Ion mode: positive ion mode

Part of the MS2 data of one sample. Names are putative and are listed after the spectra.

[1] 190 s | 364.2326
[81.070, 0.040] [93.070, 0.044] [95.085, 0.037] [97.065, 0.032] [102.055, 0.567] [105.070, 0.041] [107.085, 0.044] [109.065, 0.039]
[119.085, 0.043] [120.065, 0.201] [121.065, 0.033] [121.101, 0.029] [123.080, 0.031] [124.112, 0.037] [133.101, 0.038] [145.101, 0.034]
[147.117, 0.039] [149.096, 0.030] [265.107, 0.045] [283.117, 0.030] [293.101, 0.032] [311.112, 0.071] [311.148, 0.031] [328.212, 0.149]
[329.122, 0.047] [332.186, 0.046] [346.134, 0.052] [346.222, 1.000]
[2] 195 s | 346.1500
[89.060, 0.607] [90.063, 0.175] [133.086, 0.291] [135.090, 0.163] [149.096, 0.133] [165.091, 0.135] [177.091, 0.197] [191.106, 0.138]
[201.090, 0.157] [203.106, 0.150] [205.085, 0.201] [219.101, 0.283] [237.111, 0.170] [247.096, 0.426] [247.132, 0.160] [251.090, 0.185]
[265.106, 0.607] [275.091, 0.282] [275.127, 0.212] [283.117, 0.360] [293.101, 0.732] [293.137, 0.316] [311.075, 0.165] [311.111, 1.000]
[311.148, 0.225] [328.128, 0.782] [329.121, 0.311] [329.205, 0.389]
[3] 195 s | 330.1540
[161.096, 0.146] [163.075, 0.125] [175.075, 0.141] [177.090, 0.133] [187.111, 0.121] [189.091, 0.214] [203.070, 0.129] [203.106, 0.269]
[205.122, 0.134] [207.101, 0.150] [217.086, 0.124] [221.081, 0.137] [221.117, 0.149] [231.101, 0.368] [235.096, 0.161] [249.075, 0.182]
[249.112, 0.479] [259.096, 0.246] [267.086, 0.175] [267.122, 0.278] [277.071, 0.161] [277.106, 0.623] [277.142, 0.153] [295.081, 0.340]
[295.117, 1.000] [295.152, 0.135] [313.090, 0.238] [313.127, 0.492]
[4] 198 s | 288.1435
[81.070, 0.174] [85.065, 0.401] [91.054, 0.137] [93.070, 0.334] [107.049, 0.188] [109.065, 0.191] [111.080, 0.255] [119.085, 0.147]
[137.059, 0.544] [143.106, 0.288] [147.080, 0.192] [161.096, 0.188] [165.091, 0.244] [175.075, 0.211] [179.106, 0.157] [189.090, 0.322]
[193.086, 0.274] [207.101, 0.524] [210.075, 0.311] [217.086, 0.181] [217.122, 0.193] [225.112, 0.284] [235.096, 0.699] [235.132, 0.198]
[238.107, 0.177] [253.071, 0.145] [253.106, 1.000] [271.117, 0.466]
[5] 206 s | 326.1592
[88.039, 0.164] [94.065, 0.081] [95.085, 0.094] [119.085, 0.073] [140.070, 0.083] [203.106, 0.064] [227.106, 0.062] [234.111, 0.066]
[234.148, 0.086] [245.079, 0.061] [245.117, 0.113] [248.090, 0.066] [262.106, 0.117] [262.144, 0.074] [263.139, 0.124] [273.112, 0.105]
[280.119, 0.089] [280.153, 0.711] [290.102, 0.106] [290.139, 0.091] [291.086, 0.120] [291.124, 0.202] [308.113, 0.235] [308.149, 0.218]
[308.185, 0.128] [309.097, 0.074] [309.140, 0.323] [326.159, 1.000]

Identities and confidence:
1 (364.2326): Tentative composition C17H34NO7+.
Assigned peaks: 93.070 = C7H9+; 102.055 = C4H8NO2+; 105.070 = C8H9+; 107.085 = C8H11+; 119.085 = C9H11+; 120.065 = C4H10NO3+; 328.212 = C17H30NO5+; 346.222 = C17H32NO6+
2 (346.1500): Ion C15H24NO8+, likely [M+NH4]+ of C15H20O8; structure open.
Assigned peaks: 89.060 = C4H9O2+; 149.096 = C10H13O+; 165.091 = C10H13O2+; 177.091 = C11H13O2+; 191.106 = C12H15O2+; 201.090 = C13H13O2+; 203.106 = C13H15O2+; 205.085 = C12H13O3+; 219.101 = C13H15O3+; 237.111 = C13H17O4+; 247.096 = C14H15O4+; 251.090 = C13H15O5+; 265.106 = C14H17O5+; 275.091 = C15H15O5+; 283.117 = C14H19O6+; 293.101 = C15H17O6+; 311.111 = C15H19O7+
3 (330.1540): Ion C15H24NO7+, likely [M+NH4]+ of C15H20O7; structure open.
Assigned peaks: 161.096 = C11H13O+; 163.075 = C10H11O2+; 175.075 = C11H11O2+; 177.090 = C11H13O2+; 187.111 = C13H15O+; 189.091 = C12H13O2+; 203.070 = C12H11O3+; 203.106 = C13H15O2+; 205.122 = C13H17O2+; 207.101 = C12H15O3+; 217.086 = C13H13O3+; 221.081 = C12H13O4+; 221.117 = C13H17O3+; 231.101 = C14H15O3+; 235.096 = C13H15O4+; 249.075 = C13H13O5+; 249.112 = C14H17O4+; 259.096 = C15H15O4+; 267.086 = C13H15O6+; 267.122 = C14H19O5+; 277.106 = C15H17O5+; 295.117 = C15H19O6+; 313.127 = C15H21O7+
4 (288.1435): Ion formula C13H22NO6+; adduct and structure open. Confidence 0.97.
Assigned peaks: 81.070 = C6H9+; 85.065 = C5H9O+; 91.054 = C7H7+; 93.070 = C7H9+; 107.049 = C7H7O+; 109.065 = C7H9O+; 111.080 = C7H11O+; 119.085 = C9H11+; 137.059 = C8H9O2+; 143.106 = C8H15O2+; 147.080 = C10H11O+; 161.096 = C11H13O+; 165.091 = C10H13O2+; 175.075 = C11H11O2+; 179.106 = C11H15O2+; 189.090 = C12H13O2+; 193.086 = C11H13O3+; 207.101 = C12H15O3+; 210.075 = C10H12NO4+; 217.086 = C13H13O3+; 225.112 = C12H17O4+; 235.096 = C13H15O4+; 238.107 = C12H16NO4+; 253.106 = C13H17O5+; 271.117 = C13H19O6+
5 (326.1592): Ion C16H24NO6+, likely [M+H]+ of C16H23NO6; structure open.
Assigned peaks: 88.039 = C3H6NO2+; 94.065 = C6H8N+; 95.085 = C7H11+; 119.085 = C9H11+; 140.070 = C7H10NO2+; 203.106 = C13H15O2+; 227.106 = C15H15O2+; 234.111 = C13H16NO3+; 234.148 = C14H20NO2+; 245.117 = C15H17O3+; 248.090 = C13H14NO4+; 262.106 = C14H16NO4+; 273.112 = C16H17O4+; 280.153 = C15H22NO4+; 290.139 = C16H20NO4+; 308.149 = C16H22NO5+; 326.159 = C16H24NO6+ (precursor)
